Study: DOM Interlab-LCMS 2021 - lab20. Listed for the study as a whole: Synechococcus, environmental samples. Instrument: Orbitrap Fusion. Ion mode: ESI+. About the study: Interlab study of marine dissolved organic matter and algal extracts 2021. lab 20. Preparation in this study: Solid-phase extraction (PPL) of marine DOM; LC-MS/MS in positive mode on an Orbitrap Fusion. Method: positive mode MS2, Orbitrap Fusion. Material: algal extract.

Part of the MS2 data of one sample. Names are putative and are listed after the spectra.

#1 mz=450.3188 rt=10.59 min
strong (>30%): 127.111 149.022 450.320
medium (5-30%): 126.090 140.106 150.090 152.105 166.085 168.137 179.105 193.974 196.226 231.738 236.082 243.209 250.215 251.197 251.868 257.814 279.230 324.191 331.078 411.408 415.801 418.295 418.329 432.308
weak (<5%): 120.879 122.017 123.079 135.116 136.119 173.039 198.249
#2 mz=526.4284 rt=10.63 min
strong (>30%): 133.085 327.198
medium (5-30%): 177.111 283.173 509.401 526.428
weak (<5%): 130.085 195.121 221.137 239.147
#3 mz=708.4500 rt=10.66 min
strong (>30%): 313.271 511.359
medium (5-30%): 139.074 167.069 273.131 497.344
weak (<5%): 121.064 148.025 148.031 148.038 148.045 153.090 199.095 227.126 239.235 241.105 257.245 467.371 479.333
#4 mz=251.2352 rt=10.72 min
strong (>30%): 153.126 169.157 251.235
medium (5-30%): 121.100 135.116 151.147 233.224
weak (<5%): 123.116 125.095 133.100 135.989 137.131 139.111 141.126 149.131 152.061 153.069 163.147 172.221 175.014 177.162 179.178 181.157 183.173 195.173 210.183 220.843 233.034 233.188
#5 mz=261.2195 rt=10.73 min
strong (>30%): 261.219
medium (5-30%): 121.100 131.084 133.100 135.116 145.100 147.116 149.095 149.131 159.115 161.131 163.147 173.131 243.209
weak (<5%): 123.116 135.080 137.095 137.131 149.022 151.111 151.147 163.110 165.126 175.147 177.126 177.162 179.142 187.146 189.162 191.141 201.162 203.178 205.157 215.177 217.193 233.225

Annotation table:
1 (450.3188): Best ion formula, uncertain: C26H44NO5+. Class: Benzene and substituted derivatives.
Peaks:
m/z 126.090 C7H12NO+
m/z 127.111 C8H15O+
m/z 140.106 C8H14NO+
m/z 149.022 C8H5O3+
m/z 150.090 C9H12NO+
m/z 152.105 C9H14NO+
m/z 166.085 C9H12NO2+
m/z 168.137 C10H18NO+
m/z 179.105 C11H15O2+
m/z 243.209 C18H27+
m/z 250.215 C16H28NO+
m/z 279.230 C18H31O2+
m/z 432.308 C26H42NO4+ loss of H2O
m/z 450.320 C26H44NO5+ precursor
2 (526.4284): Likely formula C27H56O8 ([M+NH4]+, ion C27H60NO8+). Class: Organooxygen compounds.
Peaks:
m/z 239.147 C10H23O6+
m/z 283.173 C12H27O7+
m/z 327.198 C14H31O8+
m/z 509.401 C27H57O8+ loss of NH3
m/z 526.428 C27H60NO8+ precursor
3 (708.4500): Likely formula C35H62O13 ([M+NH4]+, ion C35H66NO13+).
Peaks:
m/z 139.074 C8H11O2+
m/z 167.069 C9H11O3+
m/z 199.095 C10H15O4+
m/z 241.105 C12H17O5+
m/z 273.131 C13H21O6+
m/z 313.271 C19H37O3+
m/z 497.344 C28H49O7+
m/z 511.359 C29H51O7+
4 (251.2352): Ion formula C17H31O+; adduct and structure open.
Peaks:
m/z 121.100 C9H13+
m/z 123.116 C9H15+
m/z 135.116 C10H15+
m/z 141.126 C9H17O+
m/z 149.131 C11H17+
m/z 151.147 C11H19+
m/z 153.126 C10H17O+ loss of C7H14
m/z 169.157 C11H21O+ loss of C6H10
m/z 181.157 C12H21O+ loss of C5H10
m/z 183.173 C12H23O+ loss of C5H8
m/z 233.224 C17H29+ loss of H2O
m/z 251.235 C17H31O+ precursor
5 (261.2195): Ion formula C18H29O+; adduct and structure open. May be an in-source fragment.
Peaks:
m/z 121.100 C9H13+
m/z 123.116 C9H15+
m/z 131.084 C10H11+
m/z 133.100 C10H13+
m/z 135.080 C9H11O+
m/z 135.116 C10H15+
m/z 137.095 C9H13O+
m/z 137.131 C10H17+
m/z 145.100 C11H13+
m/z 147.116 C11H15+
m/z 149.095 C10H13O+
m/z 149.131 C11H17+
m/z 151.147 C11H19+
m/z 159.115 C12H15+
m/z 161.131 C12H17+
m/z 163.110 C11H15O+ loss of C7H14
m/z 163.147 C12H19+ loss of C6H10O
m/z 165.126 C11H17O+ loss of C7H12
m/z 173.131 C13H17+ loss of C5H12O
m/z 175.147 C13H19+ loss of C5H10O
m/z 177.126 C12H17O+ loss of C6H12
m/z 177.162 C13H21+ loss of C5H8O
m/z 179.142 C12H19O+ loss of C6H10
m/z 187.146 C14H19+ loss of C4H10O
m/z 189.162 C14H21+ loss of C4H8O
m/z 191.141 C13H19O+ loss of C5H10
m/z 201.162 C15H21+ loss of C3H8O
m/z 203.178 C15H23+ loss of C3H6O
m/z 205.157 C14H21O+ loss of C4H8
m/z 215.177 C16H23+ loss of C2H6O
m/z 217.193 C16H25+ loss of C2H4O
m/z 233.225 C17H29+ loss of CO
m/z 243.209 C18H27+ loss of H2O
m/z 261.219 C18H29O+ precursor
